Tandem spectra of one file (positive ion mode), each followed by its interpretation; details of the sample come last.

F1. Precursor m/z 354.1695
strong (>30%): 135.0440 [C8H7O2+] 241.0859 [C15H13O3+ (loss of C6H11NO)] 283.0964 [C17H15O4+ (loss of C4H9N)]
medium (5-30%): 255.1017 [C16H15O3+ (loss of C5H9NO)] 354.1697 [precursor]
ID: Ion formula C21H24NO4+; adduct and structure open. (p = 0.97). Eluted at 8.8 min.

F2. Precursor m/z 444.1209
strong (>30%): 166.0418 [C9H9ClN+] 398.1150 [C22H21ClNO4+ (loss of CH2O2)]
medium (5-30%): 131.0729 139.0307 [C8H8Cl+] 154.0417 [C8H9ClN+] 189.0910 [C12H13O2+] 205.0857 [C12H13O3+] 217.0858 [C13H13O3+] 444.1200 [precursor]
weak (<5%): 130.0649 [C9H8N+] 187.0760 [C12H11O2+] 235.0962 245.0804 [C14H13O4+ (loss of C9H10ClNO2)]
ID: [M+H]+ of C23H22ClNO6; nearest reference c1cc(Cl)ccc1CC(NC(=O)COc1ccc2c(CCC)cc(=O)oc2c1)C(=O)O, or a close isomer. Eluted at 8.8 min.

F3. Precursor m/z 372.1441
strong (>30%): 136.0757 [C8H10NO+] 164.0706 [C9H10NO2+] 209.0808 [C11H13O4+ (loss of C9H9NO2)] 221.0809 [C12H13O4+ (loss of C8H9NO2)] 249.0758 [C13H13O5+ (loss of C7H9NO)] 372.1443 [precursor]
medium (5-30%): 121.0649 124.0757 [C7H10NO+] 153.0182 [C7H5O4+] 165.0187 [C8H5O4+] 171.0287 [C7H7O5+] 193.0130 [C9H5O5+ (loss of C11H17NO)] 316.0813 [C16H14NO6+ (loss of C4H8)]
ID: C20H21NO6, [M+H]+: COc1cccc(NC(=O)COc2cc(O)c3c(c2)OC(C)(C)CC3=O)c1 or an isomer (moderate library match). The isomer COc1ccc(NC(=O)COc2cc(O)c3c(c2)OC(C)(C)CC3=O)cc1 fits about as well. Eluted at 8.9 min.

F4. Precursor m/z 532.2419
strong (>30%): 432.1893 [C23H27N3NaO4+ (loss of C5H8O2)]
medium (5-30%): 112.0368 [C3H7NNaO2+] 157.0262 [C8H6NaO2+] 174.0521 [C8H9NNaO2+] 210.0886 [C12H13NNaO+] 245.0892 [C11H14N2NaO3+] 281.1250 [C15H18N2NaO2+] 298.1532 [C15H21N3NaO2+] 299.1364 [C15H20N2NaO3+] 432.2478 476.1781 [C24H27N3NaO6+ (loss of C4H8)]
weak (<5%): 79.9359 137.9499 196.1104 196.9086 210.2020 233.2424
ID: [M+Na]+ of C28H35N3O6; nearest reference CC(NC(=O)C1(c2ccccc2)CCN(C(=O)OC(C)(C)C)CC1)C(=O)NC(C(=O)O)c1ccccc1, or a close isomer. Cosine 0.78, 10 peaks. Eluted at 8.9 min.

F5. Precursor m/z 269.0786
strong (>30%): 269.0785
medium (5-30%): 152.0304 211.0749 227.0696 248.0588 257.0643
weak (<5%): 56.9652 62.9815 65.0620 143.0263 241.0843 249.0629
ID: Unknown. Eluted at 8.9 min.

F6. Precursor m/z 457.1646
strong (>30%): 229.0861 [C14H13O3+]
medium (5-30%): 131.0491 [C9H7O+] 201.0909 [C13H13O2+] 457.1652 [precursor]
weak (<5%): 141.0698 186.0675
ID: Ion formula C28H25O6+; adduct and structure open. (p = 0.91). Eluted at 9.0 min.

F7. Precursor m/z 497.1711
strong (>30%): 130.0652 [C9H8N+ indolylmethyl (quinolinium)] 159.0918 [C10H11N2+ tryptophan immonium] 188.0704 [C11H10NO2+ from *C(Cc1c[nH]c2ccccc12)C(=O)O] 265.0861 [C17H13O3+ from *C(C)Oc1ccc2c(-c3ccccc3)cc(=O)oc2c1] 451.1654 [C28H23N2O4+ (loss of CH2O2)]
medium (5-30%): 132.0807 [C9H10N+ from *Cc1c[nH]c2ccccc12] 146.0600 [C9H8NO+] 158.0840 [C10H10N2+•] 158.0964 [C11H12N+] 168.0804 [C12H10N+] 170.0595 [C11H8NO+] 170.0964 [C12H12N+] 185.1068 [C12H13N2+] 199.0867 [C12H11N2O+] 213.1021 [C13H13N2O+] 214.1100 [C13H14N2O+•] 239.0702 [C15H11O3+ from *Oc1ccc2c(-c3ccccc3)cc(=O)oc2c1]
weak (<5%): 118.0646 144.0809 [C10H10N+] 237.0911 310.1083
ID: [M+H]+, C29H24N2O6, CC(Oc1ccc2c(-c3ccccc3)cc(=O)oc2c1)C(=O)NC(Cc1c[nH]c2ccccc12)C(=O)O, EiM07-19711 [level 2]. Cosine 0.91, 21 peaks. Eluted at 9.1 min.

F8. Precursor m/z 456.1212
strong (>30%): 166.0418 [C9H9ClN+] 229.0859 [C14H13O3+] 410.1153 [C23H21ClNO4+ (loss of CH2O2)]
medium (5-30%): 91.0543 131.0730 139.0309 [C8H8Cl+] 154.0417 [C8H9ClN+] 201.0908 [C13H13O2+] 217.0859 [C13H13O3+] 257.0806 [C15H13O4+ (loss of C9H10ClNO2)] 456.1212 [precursor]
weak (<5%): 130.0648 [C9H8N+]
ID: [M+H]+ of C24H22ClNO6; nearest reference O=C(COc1ccc2c3c(c(=O)oc2c1)CCCC3)NC(Cc1ccc(Cl)cc1)C(=O)O, or a close isomer. The spectrum does not separate it from Cc1cc(OCC(=O)NC(Cc2ccc(Cl)cc2)C(=O)O)c2c3c(c(=O)oc2c1)CCC3. Eluted at 9.1 min.

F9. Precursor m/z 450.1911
strong (>30%): 120.0808 [C8H10N+ phenylalanine immonium] 146.0963 [C10H12N+] 257.1172 [C16H17O3+ from *C(C)Oc1ccc2c3c(c(=O)oc2c1C)CCCC3]
medium (5-30%): 144.0810 166.0862 [C9H12NO2+ from *NC(Cc1ccccc1)C(=O)O] 185.0959 [C13H13O+] 229.1223 [C15H17O2+] 231.1017 [C14H15O3+ from *Oc1ccc2c3c(c(=O)oc2c1C)CCCC3] 404.1855 [C25H26NO4+ (loss of CH2O2)] 450.1918 [precursor]
weak (<5%): 83.0128 [C4H3O2+] 148.0515 192.1014 [C11H14NO2+] 201.1270 [C14H17O+] 229.0865 [C14H13O3+ from *Oc1ccc2c3c(c(=O)oc2c1C)CCCC3]
ID: [M+H]+ of C26H27NO6; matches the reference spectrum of O=C(O)C(Cc1ccccc1)NC(=O)C(C)Oc1ccc2c3c(c(=O)oc2c1C)CCCC3. Eluted at 9.2 min.

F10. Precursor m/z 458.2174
strong (>30%): 70.0654 128.0705 [C6H10NO2+] 156.0655 [C7H10NO3+] 247.0965 [C14H15O4+] 402.1546 [C21H24NO7+ (loss of C4H8)] 458.2171 [precursor]
medium (5-30%): 98.0601 [C5H8NO+] 100.0755 [C5H10NO+] 116.0706 [C5H10NO2+] 154.0418 166.0418 189.0909 203.1068 219.1013 [C13H15O3+] 231.1015 [C14H15O3+] 259.0963 [C15H15O4+ (loss of C10H17NO3)] 287.0913 [C16H15O5+ (loss of C9H17NO2)]
weak (<5%): 114.0550 [C5H8NO2+] 175.0754 177.0547 [C10H9O3+] 205.0854 [C12H13O3+] 216.0776 315.1586 [C19H23O4+ (loss of C6H9NO3)] 343.1539 [C20H23O5+ (loss of C5H9NO2)]
ID: [M+H]+ of C25H31NO7; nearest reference CCCCc1cc(=O)oc2c3c(cc(OCC(=O)N4CCCC4C(=O)O)c12)OC(C)(C)CC3, or a close isomer. Eluted at 9.2 min.

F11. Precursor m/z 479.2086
strong (>30%): 284.1394 312.1342 [C17H18N3O3+ (loss of C9H10FNO)]
medium (5-30%): 95.0492 174.0913 [C11H12NO+] 479.2085 [precursor]
weak (<5%): 123.0604 [C8H8F+] 241.0968 [C14H13N2O2+] 340.1295
ID: Level 3: C26H27FN4O4 | [M+H]+ | COc1ccc2[nH]c3c(c2c1)CCN1C(=O)N(C(C)C(=O)NCCc2ccc(F)cc2)C(=O)C31C or isomer. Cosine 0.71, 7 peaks. Eluted at 9.3 min.

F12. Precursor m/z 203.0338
strong (>30%): 203.0338 [precursor]
medium (5-30%): 131.0491 [C9H7O+ (loss of C2O3)] 147.0440 [C9H7O2+ (loss of C2O2)] 175.0390 [C10H7O3+ (loss of CO)]
weak (<5%): 91.0541 159.0440 [C10H7O2+ (loss of CO2)]
ID: Likely formula C11H6O4 ([M+H]+, ion C11H7O4+). (p = 0.99). Eluted at 9.3 min.
Candidates for C11H6O4 [M+H]+, with the chance of each: Bergaptol, O=c1ccc2c(O)c3ccoc3cc2o1 10%; Isobergaptol, O=c1ccc2c(O)cc3occc3c2o1 9%; O=c1ccc2cc3c(cc2o1)OC1OC31 7%; Heratomol, O=c1ccc2cc(O)c3occc3c2o1 3%; not listed 71%

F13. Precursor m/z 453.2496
strong (>30%): 256.1080 [C14H14N3O2+ (loss of C11H19NO2)] 324.1706 [C19H22N3O2+ (loss of C6H11NO2)]
medium (5-30%): 144.0807 [C10H10N+] 240.1131 [C14H14N3O+] 268.1078 [C15H14N3O2+ (loss of C10H19NO2)] 286.1184 [C15H16N3O3+ (loss of C10H17NO)] 296.1756 [C18H22N3O+ (loss of C7H11NO3)] 453.2494 [precursor]
weak (<5%): 85.0648 102.0914 185.1073 [C12H13N2+] 254.1288 [C15H16N3O+ (loss of C10H17NO3)] 282.1234 [C16H16N3O2+ (loss of C9H17NO2)] 352.1659
ID: [M+H]+ of C25H32N4O4; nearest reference CC(C)CC(C(=O)NCC1CCCO1)N1C(=O)N2CCc3c([nH]c4ccccc34)C2(C)C1=O, or a close isomer. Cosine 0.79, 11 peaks. Eluted at 9.3 min.

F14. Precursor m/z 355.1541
strong (>30%): 217.0860 [C13H13O3+ (loss of C8H10O2)]
medium (5-30%): 147.0439 [C9H7O2+] 181.0498 [C9H9O4+ (loss of C12H14O)] 235.0960 [C13H15O4+ (loss of C8H8O)] 283.0965 [C17H15O4+ (loss of C4H8O)] 337.1431 [C21H21O4+ (loss of H2O)]
weak (<5%): 163.0384 [C9H7O3+ (loss of C12H16O2)] 185.0594
ID: Ion formula C21H23O5+; adduct and structure open. (p = 1.00). Eluted at 9.4 min.

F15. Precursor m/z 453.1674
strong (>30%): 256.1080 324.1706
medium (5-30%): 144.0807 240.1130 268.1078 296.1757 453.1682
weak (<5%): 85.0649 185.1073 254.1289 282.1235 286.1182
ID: No annotation. Eluted at 9.4 min.

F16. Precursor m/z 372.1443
strong (>30%): 124.0757 [C7H10NO+] 136.0757 [C8H10NO+] 209.0808 [C11H13O4+ (loss of C9H9NO2)] 221.0808 [C12H13O4+ (loss of C8H9NO2)] 249.0757 [C13H13O5+ (loss of C7H9NO)]
medium (5-30%): 153.0181 [C7H5O4+] 164.0706 [C9H10NO2+] 165.0185 [C8H5O4+] 171.0288 [C7H7O5+] 193.0129 [C9H5O5+ (loss of C11H17NO)] 298.0701 [C16H12NO5+ (loss of C4H10O)] 316.0821 [C16H14NO6+ (loss of C4H8)] 372.1439 [precursor]
weak (<5%): 83.0491 336.1225 354.1318
ID: C20H21NO6, [M+H]+: COc1cccc(NC(=O)COc2cc(O)c3c(c2)OC(C)(C)CC3=O)c1 or an isomer (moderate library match). Ambiguous: COc1ccc(NC(=O)COc2cc(O)c3c(c2)OC(C)(C)CC3=O)cc1 fits too. Eluted at 9.5 min.

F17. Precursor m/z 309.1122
strong (>30%): 267.1015 [C17H15O3+ (loss of C2H2O)] 309.1117 [precursor]
medium (5-30%): 281.1176 [C18H17O3+ (loss of CO)]
ID: Ion formula probably C19H17O4+. (p = 0.86). Eluted at 9.5 min.

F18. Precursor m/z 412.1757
strong (>30%): 81.0336 [C5H5O+] 97.0284 [C5H5O2+] 356.1127 [C19H18NO6+ (loss of C4H8)] 412.1753 [precursor]
medium (5-30%): 82.0652 [C5H8N+] 109.0284 [C6H5O2+] 110.0600 [C6H8NO+] 138.0549 [C7H8NO2+] 219.0653 [C12H11O4+ (loss of C11H15NO2)]
weak (<5%): 68.0498 [C4H6N+] 69.0338 [C4H5O+] 259.0590
ID: Cc1c(C)c2c(OCC(=O)NCc3ccco3)cc3c(c2oc1=O)CCC(C)(C)O3 or a close isomer (C23H25NO6, [M+H]+). Likely class: Coumarins and derivatives. (p = 0.98). Eluted at 9.5 min.
Candidates for C23H25NO6 [M+H]+, with the chance of each: CCc1cc(=O)oc2c3c(cc(OCC(=O)NCc4ccco4)c12)OC(C)(C)CC3 26%; Cc1c(C)c2c(OCC(=O)NCc3ccco3)cc3c(c2oc1=O)CCC(C)(C)O3 21%; not listed 53%

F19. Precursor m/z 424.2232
strong (>30%): 160.1121 [C11H14N+] 188.1069 [C12H14NO+]
medium (5-30%): 56.0500 [C3H6N+]
weak (<5%): 166.0863 424.2234 [precursor]
ID: Likely formula C24H29N3O4 ([M+H]+, ion C24H30N3O4+). Likely class: Carboxylic acids and derivatives. (p = 0.98). Eluted at 9.5 min.
Candidates for C24H29N3O4 [M+H]+, with the chance of each: CC(NC(=O)C1(c2ccccc2)CCNCC1)C(=O)NC(Cc1ccccc1)C(=O)O (in silico) 19%; not listed 81%

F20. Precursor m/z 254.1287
strong (>30%): 254.1287 [precursor]
medium (5-30%): 183.0913 [C12H11N2+ (loss of C3H5NO)] 185.1073 [C12H13N2+ (loss of C3H3NO)] 211.0862 [C13H11N2O+ (loss of C2H5N)] 211.1227 [C14H15N2+ (loss of HNCO)]
weak (<5%): 102.8495 109.1046 144.0806 [C10H10N+ (loss of C5H6N2O)] 168.0806 [C12H10N+ (loss of C3H6N2O)] 177.1772 184.0993 [C12H12N2+•]
ID: Ion formula C15H16N3O+; adduct and structure open. (p = 0.98). Eluted at 9.6 min.

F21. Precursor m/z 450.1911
strong (>30%): 120.0807 [C8H10N+ phenylalanine immonium] 146.0963 [C10H12N+] 257.1172 [C16H17O3+ from *C(C)Oc1ccc2c3c(c(=O)oc2c1C)CCCC3]
medium (5-30%): 148.0517 166.0864 [C9H12NO2+ from *NC(Cc1ccccc1)C(=O)O] 185.0958 [C13H13O+] 229.1224 [C15H17O2+] 231.1017 [C14H15O3+ from *Oc1ccc2c3c(c(=O)oc2c1C)CCCC3] 404.1857 [C25H26NO4+ (loss of CH2O2)] 450.1906 [precursor]
weak (<5%): 83.0130 [C4H3O2+] 175.0993 192.1018 [C11H14NO2+] 215.0701 [C13H11O3+]
ID: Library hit: O=C(NC(Cc1ccccc1)C(=O)O)C(C)Oc1ccc2c3c(c(=O)oc2c1C)CCCC3; C26H27NO6; [M+H]+. Eluted at 9.6 min.

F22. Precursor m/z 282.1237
strong (>30%): 254.1287 [C15H16N3O+ (loss of CO)]
medium (5-30%): 144.0806 [C10H10N+ (loss of C6H6N2O2)] 185.1069 [C12H13N2+ (loss of C4H3NO2)] 211.0863 [C13H11N2O+ (loss of C3H5NO)] 211.1228 [C14H15N2+ (loss of C2HNO2)] 254.1016 282.1231 [precursor]
weak (<5%): 70.0290 84.9731 141.9116 189.7860 213.1021 [C13H13N2O+ (loss of C3H3NO)]
ID: Ion formula C16H16N3O2+; adduct and structure open. (p = 0.99). Eluted at 9.6 min.
Candidates for C16H15N3O2 [M+H]+, with the chance of each: C=CN1C(=O)N2CCc3c([nH]c4ccccc34)C2(C)C1=O (in silico) 7%; C=C1NC(=O)C2(C)c3[nH]c4ccccc4c3CCN2C1=O (in silico) 5%; not listed 88%

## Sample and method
Mass spectrometer: Q Exactive
Preparation in this study: Natural product library mixture, with and without UV exposure, analysed by LC-MS on a Q Exactive.
Material: natural products mixture
Treatment: no UV (control)
Dataset: NIH Natural products mixture exposed to UV light
